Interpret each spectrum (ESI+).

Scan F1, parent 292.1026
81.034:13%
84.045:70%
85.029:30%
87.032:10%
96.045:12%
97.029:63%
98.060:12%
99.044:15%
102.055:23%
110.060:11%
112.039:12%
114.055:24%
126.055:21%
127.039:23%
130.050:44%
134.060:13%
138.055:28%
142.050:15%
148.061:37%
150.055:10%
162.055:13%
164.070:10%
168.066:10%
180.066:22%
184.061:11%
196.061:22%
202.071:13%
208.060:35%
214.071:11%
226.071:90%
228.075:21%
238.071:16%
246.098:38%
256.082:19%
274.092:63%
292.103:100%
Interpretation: Level 3: related to the [M+H]+ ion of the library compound, O=CC(NC(CCC(=O)O)C(=O)O)C(O)C(O)C(O)CO, with -H2O (-18.0106 Da). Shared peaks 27, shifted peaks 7. That gives C11H18NO8+. Treat the relationship as a lead only. tR 73 s.
Fragment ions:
292.103: precursor
274.092: C11H16NO7+
256.082: C11H14NO6+
246.098: C10H16NO6+
238.071: C11H12NO5+
226.071: C10H12NO5+
214.071: C9H12NO5+
208.060: C10H10NO4+
202.071: C8H12NO5+
196.061: C9H10NO4+
184.061: C8H10NO4+
180.066: C9H10NO3+
168.066: C8H10NO3+
164.070: C9H10NO2+
162.055: C9H8NO2+
150.055: C8H8NO2+
148.061: C5H10NO4+
142.050: C6H8NO3+
138.055: C7H8NO2+
134.060: C8H8NO+
130.050: C5H8NO3+
127.039: C6H7O3+
126.055: C6H8NO2+
114.055: C5H8NO2+
112.039: C5H6NO2+
102.055: C4H8NO2+
99.044: C5H7O2+
97.029: C5H5O2+
96.045: C5H6NO+
85.029: C4H5O2+
84.045: C4H6NO+
81.034: C5H5O+

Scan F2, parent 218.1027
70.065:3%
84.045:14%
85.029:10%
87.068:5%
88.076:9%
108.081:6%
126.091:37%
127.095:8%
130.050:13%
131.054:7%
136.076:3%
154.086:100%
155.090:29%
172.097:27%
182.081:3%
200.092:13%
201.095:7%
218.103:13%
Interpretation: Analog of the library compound (CCCNC(CCC(=O)O)C(=O)O); mass difference +27.9949, +CO. 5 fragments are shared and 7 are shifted. Ion C9H16NO5+, neutral C9H15NO5. Treat the relationship as a lead only. tR 72 s.
Fragment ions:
218.103: precursor
200.092: C9H14NO4+
172.097: C8H14NO3+
154.086: C8H12NO2+
130.050: C5H8NO3+
126.091: C7H12NO+
88.076: C4H10NO+
85.029: C4H5O2+
84.045: C4H6NO+

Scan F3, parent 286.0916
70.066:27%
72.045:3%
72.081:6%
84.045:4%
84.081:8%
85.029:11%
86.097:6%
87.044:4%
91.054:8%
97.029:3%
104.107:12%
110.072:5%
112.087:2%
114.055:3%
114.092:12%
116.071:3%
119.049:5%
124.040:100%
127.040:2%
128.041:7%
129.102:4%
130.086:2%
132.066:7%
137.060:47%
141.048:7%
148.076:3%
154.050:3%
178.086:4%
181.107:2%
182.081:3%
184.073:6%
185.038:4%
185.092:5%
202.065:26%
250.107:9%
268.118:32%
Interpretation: The ion is C12H16NO7+. tR 72 s.
Fragment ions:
137.060: C8H9O2+
132.066: C5H10NO3+
124.040: C6H6NO2+
119.049: C8H7O+
114.092: C6H12NO+
91.054: C7H7+
87.044: C4H7O2+
86.097: C5H12N+
85.029: C4H5O2+
84.081: C5H10N+
72.081: C4H10N+
70.066: C4H8N+

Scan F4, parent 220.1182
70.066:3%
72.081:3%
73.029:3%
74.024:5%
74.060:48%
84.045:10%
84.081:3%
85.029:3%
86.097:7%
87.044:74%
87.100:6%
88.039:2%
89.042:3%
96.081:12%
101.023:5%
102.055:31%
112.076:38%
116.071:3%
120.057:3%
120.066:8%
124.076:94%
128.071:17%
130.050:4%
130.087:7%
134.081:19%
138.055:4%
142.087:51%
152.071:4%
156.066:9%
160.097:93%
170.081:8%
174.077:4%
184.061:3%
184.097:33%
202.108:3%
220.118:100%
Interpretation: Ion C9H18NO5+, likely [M+H]+ of C9H17NO5; structure open. tR 72 s.
Fragment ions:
220.118: precursor
184.097: C9H14NO3+
174.077: C7H12NO4+
170.081: C8H12NO3+
160.097: C7H14NO3+
156.066: C7H10NO3+
152.071: C8H10NO2+
142.087: C7H12NO2+
134.081: C5H12NO3+
130.087: C6H12NO2+
128.071: C6H10NO2+
124.076: C7H10NO+
120.066: C4H10NO3+
112.076: C6H10NO+
102.055: C4H8NO2+
101.023: C4H5O3+
96.081: C6H10N+
87.044: C4H7O2+
86.097: C5H12N+
84.045: C4H6NO+
74.060: C3H8NO+
74.024: C2H4NO2+

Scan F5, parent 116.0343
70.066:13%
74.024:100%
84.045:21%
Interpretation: The ion is C4H6NO3+. tR 72 s.
Fragment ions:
74.024: C2H4NO2+
Chance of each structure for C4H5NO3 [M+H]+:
3-aminooxolane-2,5-dione, NC1CC(=O)OC1=O: 22%
4-oxoazetidine-2-carboxylic acid, O=C1CC(C(=O)O)N1: 5%
something else: 73%

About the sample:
Sample origin: Solanum lycopersicum
Mass spectrometer: Q Exactive
This injection: material: Core; extract: methanol-water (1:1); method: Scherzo column, positive ESI, Q Exactive
Data set: Tomato Endophyte Positive Mode
Tags: Tomato, Endophyte
Accession: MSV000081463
